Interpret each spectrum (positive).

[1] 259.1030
105.032; 3 / 120.044; 5 "C7H6NO+ (loss of C7H9NO2)" / 132.043; 4 "C8H6NO+ (loss of C6H9NO2)" / 170.097; 2 / 171.055; 14 "C10H7N2O+ (loss of C4H8O2)" / 172.062; 4 / 198.078; 2 / 213.102; 3 / 241.097; 100 "C14H13N2O2+ (loss of H2O)" / 242.100; 13 / 259.107; 9 "precursor"
Assignment: Ion C14H15N2O3+, likely [M+H]+ of C14H14N2O3; structure open. (p = 0.95). RT 2.2 min.
Possible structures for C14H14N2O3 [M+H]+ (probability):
- CC1CCc2ccc(N)c3c(=O)c(C(=O)O)cn1c23, p=9%
- O=C(O)c1cccc2c(=O)n3c(nc12)CCCCC3 (in silico), p=7%
- CC1CCc2cc(N)cc3c(=O)c(C(=O)O)cn1c23, p=4%
- other, p=80%

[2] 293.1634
97.075; 24 "C5H9N2+ (loss of C14H12O)" / 98.059; 13 "C5H8NO+ (loss of C14H13N)" / 99.091; 26 "C5H11N2+ (loss of C14H10O)" / 120.080; 11 "C8H10N+ (loss of C11H11NO)" / 123.091; 8 "C7H11N2+ (loss of C12H10O)" / 128.061; 18 / 129.069; 100 / 130.066; 33 "C9H8N+ (loss of C10H13NO)" / 131.072; 19 / 144.080; 10 / 146.096; 86 "C10H12N+ (loss of C9H9NO)" / 147.099; 10 / 162.115; 9 / 172.112; 9 "C12H14N+ (loss of C7H7NO)" / 184.103; 10 / 210.127; 10 "C15H16N+ (loss of C4H5NO)" / 228.139; 18 "C15H18NO+ (loss of C4H3N)" / 276.142; 12
Assignment: Level 4: C19H21N2O+. RT 5.4 min.

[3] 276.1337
115.054; 2 / 127.053; 2 / 128.061; 4 / 129.069; 4 / 154.065; 6 "C11H8N+ (loss of C8H10O)" / 155.061; 3 / 232.112; 100 "C17H14N+ (loss of C2H4O)" / 233.115; 18 / 258.128; 2
Assignment: Composition C19H18NO+; not identified further. (p = 0.98). RT 5.8 min.
Possible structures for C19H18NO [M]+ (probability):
- OCC[n+]1ccc(-c2ccccc2)cc1-c1ccccc1 (in silico), p=11%
- OCC[n+]1cc(-c2ccccc2)cc(-c2ccccc2)c1 (in silico), p=3%
- other, p=86%

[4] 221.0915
105.032; 46 "C7H5O+ (loss of C7H9Na)" / 106.036; 3 / 115.053; 100 "C9H7+ (loss of C5H7NaO)" / 116.057; 8 / 121.028; 6 / 143.049; 5 "C10H7O+ (loss of C4H7Na)" / 149.023; 41 / 150.026; 3 / 165.070; 3 / 178.078; 32 / 179.081; 6 / 191.085; 2 / 193.101; 12 / 194.105; 3 / 202.077; 18 / 203.085; 16 / 204.088; 3
Assignment: Composition C14H14NaO+; not identified further. This ion alone may not settle the call. (p = 0.90). RT 8.1 min.

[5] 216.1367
105.033; 40 "C7H5O+ (loss of C7H13N)" / 108.081; 3 / 112.075; 6 "C6H10NO+ (loss of C8H8)" / 112.111; 3 / 113.041; 5 / 115.054; 100 "C9H7+ (loss of C5H11NO)" / 124.075; 4 "C7H10NO+ (loss of C7H8)" / 126.091; 3 / 128.061; 4 / 131.052; 13 / 143.049; 7 "C10H7O+ (loss of C4H11N)" / 165.070; 3 / 168.139; 12 / 178.078; 37 / 191.085; 4 / 193.101; 14 / 202.078; 20 / 203.086; 11
Assignment: Composition C14H18NO+; not identified further. (p = 0.92). RT 8.1 min.

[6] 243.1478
95.087; 19 / 98.060; 15 "C5H8NO+ (loss of C10H11N)" / 105.032; 40 "C7H5O+ (loss of C8H14N2)" / 117.069; 25 "C9H9+ (loss of C6H10N2O)" / 120.081; 21 "C8H10N+ (loss of C7H9NO)" / 129.069; 28 / 143.071; 25 / 145.064; 21 "C10H9O+ (loss of C5H10N2)" / 151.087; 42 "C8H11N2O+ (loss of C7H8)" / 152.094; 49 / 168.081; 16 "C12H10N+ (loss of C3H9NO)" / 174.128; 15 "C12H16N+ (loss of C3H3NO)" / 198.089; 19 "C13H12NO+ (loss of C2H7N)" / 205.133; 17 "C12H17N2O+ (loss of C3H2)" / 215.155; 16 "C14H19N2+ (loss of CO)" / 226.123; 100 "C15H16NO+ (loss of NH3)" / 227.127; 18 / 243.151; 15
Assignment: Ion formula probably C15H19N2O+. (p = 0.66). RT 8.2 min.
Possible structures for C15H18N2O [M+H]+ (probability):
- Huperzine A, CC=C1C2C=C(C)CC1(N)c1ccc(O)nc1C2, p=26%
- Huperzine C, C=CC1C2C=C(C)CC1(N)c1ccc(O)nc1C2, p=8%
- other, p=66%

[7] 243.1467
95.084; 100 "C7H11+ (loss of C8H8N2O)" / 98.058; 26 "C5H8NO+ (loss of C10H11N)" / 109.102; 27 "C8H13+ (loss of C7H6N2O)" / 120.079; 71 "C8H10N+ (loss of C7H9NO)" / 143.057; 23 / 152.094; 86 / 153.893; 35 / 154.074; 47 / 155.074; 30 / 168.050; 35 / 170.095; 24 "C12H12N+ (loss of C3H7NO)" / 182.098; 27 / 198.129; 23 / 199.088; 19 "C12H11N2O+ (loss of C3H8)" / 210.101; 20 / 215.154; 40 "C14H19N2+ (loss of CO)" / 226.123; 82 "C15H16NO+ (loss of NH3)" / 227.126; 27
Assignment: Ion formula probably C15H19N2O+. (p = 0.66). RT 8.8 min.
Possible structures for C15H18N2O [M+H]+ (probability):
- Huperzine A, CC=C1C2C=C(C)CC1(N)c1ccc(O)nc1C2, p=10%
- other, p=90%

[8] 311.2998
95.084; 15 "C7H11+" / 100.075; 10 "C5H10NO+" / 105.033; 7 / 105.068; 8 "C8H9+" / 117.070; 9 "C9H9+ (loss of C10H30N2O)" / 121.099; 17 "C9H13+ (loss of C10H26N2O)" / 128.060; 10 / 129.069; 20 / 130.074; 7 / 131.074; 8 / 136.974; 11 / 146.096; 13 / 147.080; 16 / 162.092; 7 / 163.099; 14 / 174.127; 15 / 294.279; 100 "C19H36NO+ (loss of NH3)" / 295.282; 29
Assignment: Ion C19H39N2O+, likely [M+H]+ of C19H38N2O; structure open. Class: Fatty Acyls. (p = 0.92). RT 8.9 min.

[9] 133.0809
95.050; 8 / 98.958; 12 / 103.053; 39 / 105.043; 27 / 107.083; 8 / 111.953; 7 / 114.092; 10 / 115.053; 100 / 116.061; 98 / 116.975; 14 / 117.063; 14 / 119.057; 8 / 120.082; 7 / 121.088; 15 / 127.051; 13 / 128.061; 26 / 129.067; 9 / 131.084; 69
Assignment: Unknown. RT 9.0 min.

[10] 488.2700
95.084; 9 / 97.101; 5 "C7H13+" / 102.066; 10 / 107.085; 5 "C8H11+" / 109.101; 4 / 120.965; 81 / 124.079; 8 / 133.085; 13 "C6H13O3+" / 135.117; 4 "C10H15+" / 145.998; 8 / 146.095; 5 / 164.008; 59 / 195.003; 9 / 325.274; 100 "C20H37O3+ (loss of C2H7NNaO4P)" / 326.277; 15 / 445.233; 49 "C20H39NaO7P+ (loss of C2H5N)" / 446.237; 12 / 488.275; 37 "precursor"
Assignment: Ion C22H44NNaO7P+, likely [M+Na]+ of C22H44NO7P; structure open. Class: Glycerophospholipids. (p = 0.94). RT 10.2 min.

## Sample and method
Organism or sample type: Photorhabdus or Xenorhabdus
Instrument: impact
Preparation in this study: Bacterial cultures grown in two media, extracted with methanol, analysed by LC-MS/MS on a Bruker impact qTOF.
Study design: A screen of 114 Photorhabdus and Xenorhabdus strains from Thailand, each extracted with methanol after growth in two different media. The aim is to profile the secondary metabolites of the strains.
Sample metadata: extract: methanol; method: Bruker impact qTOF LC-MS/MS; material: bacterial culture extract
Project: PhotoXeno Thai screen
Accession: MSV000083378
